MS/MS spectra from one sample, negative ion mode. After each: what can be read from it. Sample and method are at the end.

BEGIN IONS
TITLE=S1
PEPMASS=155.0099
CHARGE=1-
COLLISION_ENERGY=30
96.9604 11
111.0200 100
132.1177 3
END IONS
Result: Ion C5H3N2O4-, likely [M-H]- of C5H4N2O4; structure open. Observed at 149 s.
Candidates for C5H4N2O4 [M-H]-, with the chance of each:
Orotic acid, O=C(O)c1cc(O)nc(O)n1: 0.36
2,4-dihydroxypyrimidine-5-carboxylic acid, O=C(O)c1c[nH]c(=O)[nH]c1=O: 0.06
1H-pyrazole-3,5-dicarboxylic acid, O=C(O)c1cc(C(=O)O)[nH]n1: 0.05
not listed: 0.53

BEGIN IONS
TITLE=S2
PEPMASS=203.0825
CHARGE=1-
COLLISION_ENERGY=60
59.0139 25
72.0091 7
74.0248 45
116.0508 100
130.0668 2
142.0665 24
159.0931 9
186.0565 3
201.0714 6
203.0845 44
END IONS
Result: [M-H]-, C11H12N2O2, NC(Cc1c[nH]c2ccccc12)C(=O)O, Tryptophan [level 2]. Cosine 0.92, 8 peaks. Observed at 149 s.

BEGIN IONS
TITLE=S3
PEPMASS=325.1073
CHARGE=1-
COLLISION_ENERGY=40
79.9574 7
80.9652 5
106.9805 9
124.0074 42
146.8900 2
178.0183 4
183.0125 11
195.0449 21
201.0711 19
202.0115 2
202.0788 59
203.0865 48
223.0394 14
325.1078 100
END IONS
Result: Best ion formula, uncertain: C11H21N2O7S-. Observed at 149 s.

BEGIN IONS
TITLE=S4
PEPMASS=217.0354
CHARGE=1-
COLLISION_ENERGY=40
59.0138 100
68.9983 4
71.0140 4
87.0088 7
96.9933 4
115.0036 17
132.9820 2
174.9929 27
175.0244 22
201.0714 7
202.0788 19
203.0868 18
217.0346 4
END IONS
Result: Ion C8H9O7-, likely [M-H]- of C8H10O7; structure open. Class: Carboxylic acids and derivatives. Observed at 150 s.
Candidates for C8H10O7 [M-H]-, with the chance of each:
CC(=O)OCC(O)C1OC(=O)C(O)=C1O: 0.08
diacetyl 2-hydroxybutanedioate, CC(=O)OC(=O)CC(O)C(=O)OC(C)=O: 0.04
not listed: 0.88

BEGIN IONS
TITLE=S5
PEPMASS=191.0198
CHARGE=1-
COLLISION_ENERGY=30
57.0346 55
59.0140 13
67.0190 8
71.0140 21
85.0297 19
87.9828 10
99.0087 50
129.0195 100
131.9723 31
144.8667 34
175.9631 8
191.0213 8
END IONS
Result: The ion is C6H7O7-. Observed at 155 s.
Candidates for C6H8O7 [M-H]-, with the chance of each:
Citric acid, O=C(O)CC(O)(CC(=O)O)C(=O)O: 0.42
Isocitric acid, O=C(O)CC(C(=O)O)C(O)C(=O)O: 0.06
Glucaro-1,4-lactone, O=C1OC(C(O)C(=O)O)C(O)C1O: 0.06
not listed: 0.46

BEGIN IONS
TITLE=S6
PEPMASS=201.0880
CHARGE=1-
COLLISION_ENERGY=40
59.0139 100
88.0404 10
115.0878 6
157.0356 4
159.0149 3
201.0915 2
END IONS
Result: Ion C8H13N2O4-, likely [M-H]- of C8H14N2O4; structure open. Class: Carboxylic acids and derivatives. Observed at 159 s.
Candidates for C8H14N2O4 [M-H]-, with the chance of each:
2-[[(2S)-2-acetamidopropanoyl]amino]propanoic acid, CC(=O)NC(C)C(=O)NC(C)C(=O)O: 0.41
2-[acetyl-[(2S)-2-aminopropanoyl]amino]propanoic acid, CC(=O)N(C(=O)C(C)N)C(C)C(=O)O: 0.21
not listed: 0.38

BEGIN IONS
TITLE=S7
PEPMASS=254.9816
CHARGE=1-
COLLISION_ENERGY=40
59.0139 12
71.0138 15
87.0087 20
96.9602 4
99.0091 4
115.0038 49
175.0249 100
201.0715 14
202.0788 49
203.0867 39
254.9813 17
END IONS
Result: Ion C6H7O9S-, likely [M-H]- of C6H8O9S; structure open. Observed at 160 s.
Candidates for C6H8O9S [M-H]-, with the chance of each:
ascorbic acid 2-sulfate, O=C1OC(C(O)CO)C(O)=C1OS(=O)(=O)O: 0.09
Ascorbic acid 3-sulfate, O=C1OC(C(O)CO)C(OS(=O)(=O)O)=C1O: 0.09
not listed: 0.82

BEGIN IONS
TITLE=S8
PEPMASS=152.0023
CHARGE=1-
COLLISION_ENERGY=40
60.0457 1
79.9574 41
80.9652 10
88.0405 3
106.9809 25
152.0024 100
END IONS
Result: Ion C3H6NO4S-, likely [M-H]- of C3H7NO4S; structure open. Class: Organic sulfonic acids and derivatives. Observed at 161 s.
Candidates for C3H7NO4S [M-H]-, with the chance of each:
2-formamidoethanesulfonic acid, O=CNCCS(=O)(=O)O (in silico): 0.19
not listed: 0.81

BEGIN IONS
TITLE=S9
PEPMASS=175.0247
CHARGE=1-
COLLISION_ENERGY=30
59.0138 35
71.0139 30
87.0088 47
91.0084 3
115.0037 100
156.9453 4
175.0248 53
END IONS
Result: The ion is C6H7O6-. Class: Dihydrofurans. Observed at 162 s.

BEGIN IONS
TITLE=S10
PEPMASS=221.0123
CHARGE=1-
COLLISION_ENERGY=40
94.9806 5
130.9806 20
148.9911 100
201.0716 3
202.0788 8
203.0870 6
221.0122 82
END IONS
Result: Best formula C7H10O6S as [M-H]-; not identified further. Observed at 167 s.

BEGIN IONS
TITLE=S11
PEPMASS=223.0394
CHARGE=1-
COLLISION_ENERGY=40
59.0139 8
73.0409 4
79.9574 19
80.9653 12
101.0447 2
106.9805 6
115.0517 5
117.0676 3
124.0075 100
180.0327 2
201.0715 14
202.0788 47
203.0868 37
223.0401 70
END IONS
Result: Ion C6H11N2O5S-, likely [M-H]- of C6H12N2O5S; structure open. Observed at 172 s.
Candidates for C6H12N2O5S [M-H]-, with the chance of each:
2-[(2-acetamidoacetyl)amino]ethanesulfonic acid, CC(=O)NCC(=O)NCCS(=O)(=O)O: 0.36
CC(=O)C(N)C(=O)NCCS(=O)(=O)O (in silico): 0.05
not listed: 0.59

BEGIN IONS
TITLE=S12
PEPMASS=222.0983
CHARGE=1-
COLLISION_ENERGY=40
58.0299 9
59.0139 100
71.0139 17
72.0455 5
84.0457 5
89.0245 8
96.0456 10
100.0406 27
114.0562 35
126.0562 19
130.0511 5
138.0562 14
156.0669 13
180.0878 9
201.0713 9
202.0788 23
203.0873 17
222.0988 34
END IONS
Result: The ion is C8H16NO6-. Class: Organooxygen compounds. Observed at 172 s.

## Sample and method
Instrument: Thermo Orbitrap Exploris 120
Preparation in this study: Colon (25 mg) homogenised in cold 80% methanol, dried, reconstituted; HILIC ( Premier ZHILIC) on Orbitrap Exploris 120, negative ESI, m/z 70-1050, pooled QC runs.
This injection: run type: pooled QC; chromatography: HILIC; Premier ZHILIC column (2.1 × 100 mm, 1.7 μm); material: Colon
Project: In Vivo Metabolic Flux Analysis of Glycolysis and the Pentose Phosphate Pathway Using U-¹³C-Glucose Stable Isotope Tracing
